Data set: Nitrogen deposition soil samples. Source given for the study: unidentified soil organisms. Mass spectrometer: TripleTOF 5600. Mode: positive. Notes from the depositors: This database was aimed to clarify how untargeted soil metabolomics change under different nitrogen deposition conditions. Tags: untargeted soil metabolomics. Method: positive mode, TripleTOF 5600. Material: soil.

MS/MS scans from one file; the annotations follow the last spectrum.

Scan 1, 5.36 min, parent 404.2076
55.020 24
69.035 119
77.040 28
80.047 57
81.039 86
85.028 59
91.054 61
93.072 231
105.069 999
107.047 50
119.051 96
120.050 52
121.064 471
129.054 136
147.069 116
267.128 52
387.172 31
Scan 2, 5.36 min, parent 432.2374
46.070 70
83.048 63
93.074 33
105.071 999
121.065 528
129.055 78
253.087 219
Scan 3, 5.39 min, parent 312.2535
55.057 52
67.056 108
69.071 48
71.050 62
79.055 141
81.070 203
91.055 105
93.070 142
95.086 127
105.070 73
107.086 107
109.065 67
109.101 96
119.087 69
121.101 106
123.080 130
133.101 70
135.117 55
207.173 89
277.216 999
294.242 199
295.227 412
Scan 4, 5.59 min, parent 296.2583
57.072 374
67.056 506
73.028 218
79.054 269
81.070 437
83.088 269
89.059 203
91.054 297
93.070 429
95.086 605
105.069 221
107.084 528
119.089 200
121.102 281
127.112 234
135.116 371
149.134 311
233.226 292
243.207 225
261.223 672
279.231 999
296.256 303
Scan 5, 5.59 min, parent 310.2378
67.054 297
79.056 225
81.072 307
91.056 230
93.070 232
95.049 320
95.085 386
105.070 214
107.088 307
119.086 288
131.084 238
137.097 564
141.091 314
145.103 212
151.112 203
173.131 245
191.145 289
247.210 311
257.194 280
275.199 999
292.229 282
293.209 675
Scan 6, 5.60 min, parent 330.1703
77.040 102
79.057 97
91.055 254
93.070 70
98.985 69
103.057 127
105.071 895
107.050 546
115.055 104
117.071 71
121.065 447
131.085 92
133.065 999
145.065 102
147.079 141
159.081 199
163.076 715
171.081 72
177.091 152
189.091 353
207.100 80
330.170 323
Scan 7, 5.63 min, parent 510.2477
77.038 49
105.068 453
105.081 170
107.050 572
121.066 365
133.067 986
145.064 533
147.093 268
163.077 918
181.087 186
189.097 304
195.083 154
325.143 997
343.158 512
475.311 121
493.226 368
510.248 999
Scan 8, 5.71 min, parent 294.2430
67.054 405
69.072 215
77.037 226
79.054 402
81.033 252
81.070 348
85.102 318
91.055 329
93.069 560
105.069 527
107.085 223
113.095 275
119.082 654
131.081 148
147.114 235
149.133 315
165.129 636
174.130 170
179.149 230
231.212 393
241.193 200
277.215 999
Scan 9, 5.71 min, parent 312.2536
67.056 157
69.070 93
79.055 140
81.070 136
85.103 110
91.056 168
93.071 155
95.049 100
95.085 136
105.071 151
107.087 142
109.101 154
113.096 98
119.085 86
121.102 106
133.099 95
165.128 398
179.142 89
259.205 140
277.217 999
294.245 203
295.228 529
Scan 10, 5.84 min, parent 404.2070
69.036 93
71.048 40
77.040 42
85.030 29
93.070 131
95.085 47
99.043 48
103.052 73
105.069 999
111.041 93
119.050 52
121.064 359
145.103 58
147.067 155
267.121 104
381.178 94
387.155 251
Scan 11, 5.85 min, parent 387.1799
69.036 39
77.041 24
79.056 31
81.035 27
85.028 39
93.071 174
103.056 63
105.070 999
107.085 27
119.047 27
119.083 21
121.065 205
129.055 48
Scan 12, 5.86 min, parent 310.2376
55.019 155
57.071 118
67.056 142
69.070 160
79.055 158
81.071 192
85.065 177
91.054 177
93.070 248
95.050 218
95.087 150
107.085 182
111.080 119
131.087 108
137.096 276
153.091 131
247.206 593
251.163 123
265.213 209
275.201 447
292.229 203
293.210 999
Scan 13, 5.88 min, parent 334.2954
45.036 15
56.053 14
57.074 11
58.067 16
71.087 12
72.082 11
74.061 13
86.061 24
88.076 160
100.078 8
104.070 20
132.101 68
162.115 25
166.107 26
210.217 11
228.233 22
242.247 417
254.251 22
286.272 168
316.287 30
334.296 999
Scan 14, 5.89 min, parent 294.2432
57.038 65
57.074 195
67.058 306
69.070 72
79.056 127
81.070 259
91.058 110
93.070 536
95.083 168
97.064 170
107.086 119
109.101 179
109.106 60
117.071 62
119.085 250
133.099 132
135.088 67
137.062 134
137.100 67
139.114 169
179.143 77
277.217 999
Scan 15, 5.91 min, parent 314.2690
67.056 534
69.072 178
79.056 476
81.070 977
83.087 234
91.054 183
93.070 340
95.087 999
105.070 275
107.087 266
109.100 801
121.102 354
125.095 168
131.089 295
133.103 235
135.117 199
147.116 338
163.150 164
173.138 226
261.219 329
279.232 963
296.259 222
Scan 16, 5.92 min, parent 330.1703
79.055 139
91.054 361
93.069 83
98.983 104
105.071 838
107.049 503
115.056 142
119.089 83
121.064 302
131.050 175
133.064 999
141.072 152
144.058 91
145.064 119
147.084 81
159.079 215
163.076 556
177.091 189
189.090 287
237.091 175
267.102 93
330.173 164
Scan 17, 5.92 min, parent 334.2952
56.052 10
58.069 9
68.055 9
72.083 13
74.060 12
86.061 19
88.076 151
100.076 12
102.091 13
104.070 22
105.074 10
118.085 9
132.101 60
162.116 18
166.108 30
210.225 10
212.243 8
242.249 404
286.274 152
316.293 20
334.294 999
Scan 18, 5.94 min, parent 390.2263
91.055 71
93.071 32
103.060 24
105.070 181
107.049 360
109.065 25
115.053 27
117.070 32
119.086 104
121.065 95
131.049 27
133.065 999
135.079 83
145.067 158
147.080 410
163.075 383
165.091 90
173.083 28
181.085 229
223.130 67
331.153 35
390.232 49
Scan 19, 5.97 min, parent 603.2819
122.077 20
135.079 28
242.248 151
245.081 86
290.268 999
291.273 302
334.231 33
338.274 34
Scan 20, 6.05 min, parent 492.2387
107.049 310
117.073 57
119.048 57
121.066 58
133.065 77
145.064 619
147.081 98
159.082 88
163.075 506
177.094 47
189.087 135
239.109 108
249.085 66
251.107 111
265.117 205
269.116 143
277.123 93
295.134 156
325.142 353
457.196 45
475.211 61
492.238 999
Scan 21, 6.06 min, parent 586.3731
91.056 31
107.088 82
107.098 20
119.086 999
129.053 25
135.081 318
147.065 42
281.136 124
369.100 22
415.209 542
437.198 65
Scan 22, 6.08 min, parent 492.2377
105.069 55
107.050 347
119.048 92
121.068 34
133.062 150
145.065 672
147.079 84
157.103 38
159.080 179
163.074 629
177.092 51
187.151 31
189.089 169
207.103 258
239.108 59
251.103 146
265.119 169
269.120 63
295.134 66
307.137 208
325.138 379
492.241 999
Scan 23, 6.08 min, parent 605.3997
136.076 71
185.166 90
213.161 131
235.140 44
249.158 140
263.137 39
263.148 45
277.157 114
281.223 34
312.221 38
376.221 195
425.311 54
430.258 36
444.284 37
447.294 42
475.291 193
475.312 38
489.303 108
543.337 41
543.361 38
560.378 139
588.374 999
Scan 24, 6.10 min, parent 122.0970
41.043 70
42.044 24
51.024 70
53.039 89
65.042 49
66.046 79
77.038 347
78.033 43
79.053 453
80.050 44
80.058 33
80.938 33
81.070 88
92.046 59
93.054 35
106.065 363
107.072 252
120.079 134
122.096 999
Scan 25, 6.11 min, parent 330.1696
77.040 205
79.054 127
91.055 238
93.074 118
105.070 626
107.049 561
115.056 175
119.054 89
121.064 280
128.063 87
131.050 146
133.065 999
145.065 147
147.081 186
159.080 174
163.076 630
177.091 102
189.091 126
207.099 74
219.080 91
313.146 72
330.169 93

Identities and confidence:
1 (404.2076): Likely formula C22H26O6 ([M+NH4]+, ion C22H30NO6+). Confidence 0.95.
Structure candidates for C22H26O6 [M+NH4]+, most likely first: Cc1ccc(C2OC3COC(c4ccc(C)cc4)OC3C(C(O)CO)O2)cc1 0.47 | Cc1ccc(C2OCC(C(O)C(O)C3COC(c4ccc(C)cc4)O3)O2)cc1 0.09 | Cc1ccccc1C1OC2COC(c3ccccc3C)OC2C(C(O)CO)O1 0.04 | Cc1ccc(C2OCC(C3OC(c4ccc(C)cc4)OC3C(O)CO)O2)cc1 0.03 | not listed 0.37
Annotated peaks: 85.028 = C4H5O2+ | 91.054 = C7H7+ | 105.069 = C8H9+ | 121.064 = C8H9O+ | 129.054 = C6H9O3+
2 (432.2374): Likely formula C24H30O6 ([M+NH4]+, ion C24H34NO6+). Confidence 0.96.
Annotated peaks: 105.071 = C8H9+ | 121.065 = C8H9O+ | 129.055 = C6H9O3+
3 (312.2535): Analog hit: 5-(1,2,4a,5-tetramethyl-7-oxo-3,4,8,8a-tetrahydro-2H-naphthalen-1-yl)-3-methylpentanoic acid | CC1=CC(=O)CC2C1(C)CCC(C)C2(C)CCC(C)CC(=O)O | [M+NH4]+ | delta -26.0157 | -C2H2. That gives C18H30O3 ([M+NH4]+). The formula is firmer than the structure.
Annotated peaks: 69.071 = C5H9+ | 79.055 = C6H7+ | 81.070 = C6H9+ | 91.055 = C7H7+ | 93.070 = C7H9+ | 95.086 = C7H11+ | 105.070 = C8H9+ | 107.086 = C8H11+ | 109.065 = C7H9O+ | 109.101 = C8H13+ | 121.101 = C9H13+ (loss of C9H21NO3) | 123.080 = C8H11O+ (loss of C10H23NO2) | 133.101 = C10H13+ (loss of C8H21NO3) | 135.117 = C10H15+ (loss of C8H19NO3) | 277.216 = C18H29O2+ (loss of H2O + NH3) | 295.227 = C18H31O3+ (loss of NH3)
4 (296.2583): Ion formula C18H34NO2+; adduct and structure open.
Annotated peaks: 73.028 = C3H5O2+ | 79.054 = C6H7+ | 81.070 = C6H9+ | 91.054 = C7H7+ | 93.070 = C7H9+ | 95.086 = C7H11+ | 105.069 = C8H9+ (loss of C10H25NO2) | 121.102 = C9H13+ (loss of C9H21NO2) | 127.112 = C8H15O+ (loss of C10H19NO) | 135.116 = C10H15+ (loss of C8H19NO2) | 233.226 = C17H29+ (loss of CH5NO2) | 261.223 = C18H29O+ (loss of H2O + NH3) | 279.231 = C18H31O2+ (loss of NH3) | 296.256 = C18H34NO2+ (precursor)
5 (310.2378): Ion formula C18H32NO3+; adduct and structure open. Confidence 1.00.
Annotated peaks: 67.054 = C5H7+ | 93.070 = C7H9+ | 95.049 = C6H7O+ | 95.085 = C7H11+ | 105.070 = C8H9+ | 119.086 = C9H11+ (loss of C9H21NO3) | 137.097 = C9H13O+ (loss of C9H19NO2) | 141.091 = C8H13O2+ (loss of C10H19NO) | 151.112 = C10H15O+ (loss of C8H17NO2) | 275.199 = C18H27O2+ (loss of H2O + NH3) | 292.229 = C18H30NO2+ (loss of H2O)
6 (330.1703): Formula C19H20O4, ion [M+NH4]+. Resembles 2,2`-{Methylenebis[(4,1-phenylene)oxymethylene]}bis(oxirane) (c1cc(OCC2CO2)ccc1Cc1ccc(OCC2CO2)cc1) but not peak for peak; possibly an isomer.
Annotated peaks: 77.040 = C6H5+ | 91.055 = C7H7+ | 93.070 = C7H9+ | 107.050 = C7H7O+ | 115.055 = C9H7+ | 117.071 = C9H9+ | 121.065 = C8H9O+ | 133.065 = C9H9O+ (loss of C10H15NO3) | 145.065 = C10H9O+ (loss of C9H15NO3) | 159.081 = C11H11O+ (loss of C8H13NO3) | 163.076 = C10H11O2+ (loss of C9H13NO2) | 171.081 = C12H11O+ (loss of C7H13NO3) | 189.091 = C12H13O2+ (loss of C7H11NO2) | 330.170 = C19H24NO4+ (precursor)
7 (510.2477): Ion formula C29H36NO7+; adduct and structure open. Confidence 0.98.
Annotated peaks: 77.038 = C6H5+ | 107.050 = C7H7O+ | 121.066 = C8H9O+ | 145.064 = C10H9O+ | 163.077 = C10H11O2+ | 181.087 = C10H13O3+ | 325.143 = C20H21O4+ (loss of C9H15NO3) | 343.158 = C23H21NO2+• | 510.248 = C29H36NO7+ (precursor)
8 (294.2430): Ion formula C18H32NO2+; adduct and structure open.
Annotated peaks: 67.054 = C5H7+ | 79.054 = C6H7+ | 81.033 = C5H5O+ | 81.070 = C6H9+ | 85.102 = C6H13+ | 91.055 = C7H7+ | 93.069 = C7H9+ | 105.069 = C8H9+ (loss of C10H23NO2) | 107.085 = C8H11+ (loss of C10H21NO2) | 149.133 = C11H17+ (loss of C7H15NO2) | 231.212 = C17H27+ (loss of CH5NO2) | 277.215 = C18H29O2+ (loss of NH3)
9 (312.2536): Ion formula C18H34NO3+; adduct and structure open. Confidence 1.00.
Annotated peaks: 69.070 = C5H9+ | 79.055 = C6H7+ | 81.070 = C6H9+ | 93.071 = C7H9+ | 95.049 = C6H7O+ | 95.085 = C7H11+ | 105.071 = C8H9+ | 107.087 = C8H11+ | 109.101 = C8H13+ | 113.096 = C7H13O+ (loss of C11H21NO2) | 119.085 = C9H11+ (loss of C9H23NO3) | 121.102 = C9H13+ (loss of C9H21NO3) | 165.128 = C11H17O+ (loss of C7H17NO2) | 179.142 = C12H19O+ (loss of C6H15NO2) | 259.205 = C18H27O+ (loss of 2 H2O + NH3) | 277.217 = C18H29O2+ (loss of H2O + NH3) | 294.245 = C18H32NO2+ (loss of H2O) | 295.228 = C18H31O3+ (loss of NH3)
10 (404.2070): Ion formula C22H30NO6+; adduct and structure open. This ion alone may not settle the call. Confidence 0.93.
Annotated peaks: 93.070 = C7H9+ | 95.085 = C7H11+ | 105.069 = C8H9+ | 119.050 = C8H7O+ | 267.121 = C14H19O5+ (loss of C8H11NO)
11 (387.1799): Likely formula C22H26O6 ([M+H]+, ion C22H27O6+).
Structure candidates for C22H26O6 [M+H]+, most likely first: Cc1ccc(C2OC3COC(c4ccc(C)cc4)OC3C(C(O)CO)O2)cc1 0.51 | Cc1ccc(C2OCC(C3OC(c4ccc(C)cc4)OC3C(O)CO)O2)cc1 0.05 | Cc1ccc(C2OCC(C(O)C(O)C3COC(c4ccc(C)cc4)O3)O2)cc1 0.04 | not listed 0.40
Annotated peaks: 105.070 = C8H9+ | 121.065 = C8H9O+ | 129.055 = C6H9O3+
12 (310.2376): Ion formula C18H32NO3+; adduct and structure open.
Annotated peaks: 69.070 = C5H9+ | 79.055 = C6H7+ | 81.071 = C6H9+ | 85.065 = C5H9O+ | 91.054 = C7H7+ | 93.070 = C7H9+ | 95.050 = C6H7O+ | 95.087 = C7H11+ | 107.085 = C8H11+ | 111.080 = C7H11O+ (loss of C11H21NO2) | 137.096 = C9H13O+ (loss of C9H19NO2) | 153.091 = C9H13O2+ (loss of C9H19NO) | 247.206 = C17H27O+ (loss of CH5NO2) | 251.163 = C15H23O3+ (loss of C3H9N) | 275.201 = C18H27O2+ (loss of H2O + NH3) | 292.229 = C18H30NO2+ (loss of H2O) | 293.210 = C18H29O3+ (loss of NH3)
13 (334.2954): Likely formula C18H39NO4 ([M+H]+, ion C18H40NO4+). Likely class: Organonitrogen compounds.
Structure candidates for C18H39NO4 [M+H]+, most likely first: CCCCCCCCCCCC[N+]([O-])(CCO)CCOCCO (in silico) 0.12 | 3-[2,3-dihydroxypropyl(dodecyl)amino]propane-1,2-diol, CCCCCCCCCCCCN(CC(O)CO)CC(O)CO 0.11 | not listed 0.77
Annotated peaks: 86.061 = C4H8NO+ | 88.076 = C4H10NO+ | 104.070 = C4H10NO2+ | 132.101 = C6H14NO2+ | 166.107 = C6H16NO4+ (loss of C12H24) | 228.233 = C14H30NO+ (loss of C4H10O3) | 242.247 = C15H32NO+ (loss of C3H8O3) | 334.296 = C18H40NO4+ (precursor)
14 (294.2432): Ion formula C18H32NO2+; adduct and structure open.
Annotated peaks: 69.070 = C5H9+ | 81.070 = C6H9+ | 93.070 = C7H9+ | 97.064 = C6H9O+ (loss of C12H23NO) | 107.086 = C8H11+ (loss of C10H21NO2) | 109.101 = C8H13+ (loss of C10H19NO2) | 117.071 = C9H9+ (loss of C9H23NO2) | 119.085 = C9H11+ (loss of C9H21NO2) | 179.143 = C12H19O+ (loss of C6H13NO) | 277.217 = C18H29O2+ (loss of NH3)
15 (314.2690): Ion formula C18H36NO3+; adduct and structure open. Confidence 1.00.
Annotated peaks: 81.070 = C6H9+ | 91.054 = C7H7+ | 93.070 = C7H9+ | 95.087 = C7H11+ | 105.070 = C8H9+ | 109.100 = C8H13+ | 121.102 = C9H13+ (loss of C9H23NO3) | 125.095 = C8H13O+ (loss of C10H23NO2) | 135.117 = C10H15+ (loss of C8H21NO3) | 147.116 = C11H15+ (loss of C7H21NO3) | 279.232 = C18H31O2+ (loss of H2O + NH3) | 296.259 = C18H34NO2+ (loss of H2O)
16 (330.1703): C19H20O4, [M+NH4]+: 2,2`-{Methylenebis[(4,1-phenylene)oxymethylene]}bis(oxirane) or an isomer (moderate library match). c1cc(OCC2CO2)ccc1Cc1ccc(OCC2CO2)cc1.
Annotated peaks: 79.055 = C6H7+ | 91.054 = C7H7+ | 93.069 = C7H9+ | 107.049 = C7H7O+ | 121.064 = C8H9O+ | 133.064 = C9H9O+ (loss of C10H15NO3) | 145.064 = C10H9O+ (loss of C9H15NO3) | 159.079 = C11H11O+ (loss of C8H13NO3) | 163.076 = C10H11O2+ (loss of C9H13NO2) | 189.090 = C12H13O2+ (loss of C7H11NO2) | 237.091 = C16H13O2+ (loss of C3H11NO2) | 330.173 = C19H24NO4+ (precursor)
17 (334.2952): Likely formula C18H39NO4 ([M+H]+, ion C18H40NO4+). Likely class: Organonitrogen compounds. Confidence 0.92.
Structure candidates for C18H39NO4 [M+H]+, most likely first: CCCCCCCCCCCC[N+]([O-])(CCO)CCOCCO (in silico) 0.12 | 3-[2,3-dihydroxypropyl(dodecyl)amino]propane-1,2-diol, CCCCCCCCCCCCN(CC(O)CO)CC(O)CO 0.11 | not listed 0.77
Annotated peaks: 86.061 = C4H8NO+ | 88.076 = C4H10NO+ | 104.070 = C4H10NO2+ | 132.101 = C6H14NO2+ | 166.108 = C6H16NO4+ (loss of C12H24) | 242.249 = C15H32NO+ (loss of C3H8O3) | 286.274 = C17H36NO2+ (loss of CH4O2) | 334.294 = C18H40NO4+ (precursor)
18 (390.2263): Ion formula C22H32NO5+; adduct and structure open. Confidence 0.99.
Annotated peaks: 91.055 = C7H7+ | 105.070 = C8H9+ | 107.049 = C7H7O+ | 119.086 = C9H11+ | 121.065 = C8H9O+ | 133.065 = C9H9O+ | 147.080 = C10H11O+ | 163.075 = C10H11O2+ | 165.091 = C10H13O2+ | 181.085 = C10H13O3+ | 390.232 = C22H32NO5+ (precursor)
19 (603.2819): No annotation.
20 (492.2387): Likely formula C29H30O6 ([M+NH4]+, ion C29H34NO6+). Confidence 0.98.
Structure candidates for C29H30O6 [M+NH4]+, most likely first: CC(c1ccc(OCC2CO2)cc1)(c1ccc(OCC2CO2)cc1)c1ccc(OCC2CO2)cc1 0.12 | c1cc(OCC2CO2)ccc1Cc1ccc(OCC2CO2)c(Cc2ccc(OCC3CO3)cc2)c1 0.05 | not listed 0.83
Annotated peaks: 107.049 = C7H7O+ | 133.065 = C9H9O+ | 145.064 = C10H9O+ | 147.081 = C10H11O+ | 159.082 = C11H11O+ | 163.075 = C10H11O2+ | 251.107 = C17H15O2+ | 269.116 = C17H17O3+ | 277.123 = C19H17O2+ | 295.134 = C19H19O3+ (loss of C10H15NO3) | 325.142 = C20H21O4+ (loss of C9H13NO2) | 475.211 = C29H31O6+ (loss of NH3) | 492.238 = C29H34NO6+ (precursor)
21 (586.3731): No confident match or formula.
22 (492.2377): Ion formula C29H34NO6+; adduct and structure open. Confidence 0.99.
Annotated peaks: 105.069 = C8H9+ | 107.050 = C7H7O+ | 145.065 = C10H9O+ | 159.080 = C11H11O+ | 163.074 = C10H11O2+ | 177.092 = C11H13O2+ | 207.103 = C15H13N+• | 239.108 = C16H15O2+ | 295.134 = C19H19O3+ (loss of C10H15NO3) | 492.241 = C29H34NO6+ (precursor)
23 (605.3997): Likely formula C31H49N5O6 ([M+NH4]+, ion C31H53N6O6+).
Annotated peaks: 136.076 = C8H10NO+ | 185.166 = C10H21N2O+ | 213.161 = C11H21N2O2+ | 235.140 = C8H19N4O4+ | 263.148 = C12H23O6+ | 475.291 = C25H39N4O5+ (loss of C6H14N2O) | 560.378 = C30H50N5O5+ (loss of CH3NO) | 588.374 = C31H50N5O6+ (loss of NH3)
24 (122.0970): Likely formula C8H11N ([M+H]+, ion C8H12N+). Confidence 0.98.
Structure candidates for C8H11N [M+H]+, most likely first: 2,4,6-Trimethylpyridine, Cc1cc(C)nc(C)c1 0.28 | 2,3,6-trimethylpyridine, Cc1ccc(C)c(C)n1 0.06 | 2,3,5-Trimethylpyridine, Cc1cnc(C)c(C)c1 0.04 | not listed 0.62
Annotated peaks: 51.024 = C4H3+ (loss of C4H9N) | 53.039 = C4H5+ (loss of C4H7N) | 77.038 = C6H5+ (loss of C2H7N) | 79.053 = C6H7+ (loss of C2H5N) | 80.050 = C5H6N+ (loss of C3H6) | 81.070 = C6H9+ (loss of C2H3N) | 106.065 = C7H8N+ (loss of CH4) | 107.072 = C7H9N+• | 122.096 = C8H12N+ (precursor)
25 (330.1696): Level 3: C19H20O4 | [M+NH4]+ | 2,2`-{Methylenebis[(4,1-phenylene)oxymethylene]}bis(oxirane) or isomer | c1cc(OCC2CO2)ccc1Cc1ccc(OCC2CO2)cc1.
Annotated peaks: 79.054 = C6H7+ | 91.055 = C7H7+ | 107.049 = C7H7O+ | 121.064 = C8H9O+ | 133.065 = C9H9O+ (loss of C10H15NO3) | 145.065 = C10H9O+ (loss of C9H15NO3) | 147.081 = C10H11O+ (loss of C9H13NO3) | 159.080 = C11H11O+ (loss of C8H13NO3) | 163.076 = C10H11O2+ (loss of C9H13NO2) | 189.091 = C12H13O2+ (loss of C7H11NO2) | 330.169 = C19H24NO4+ (precursor)
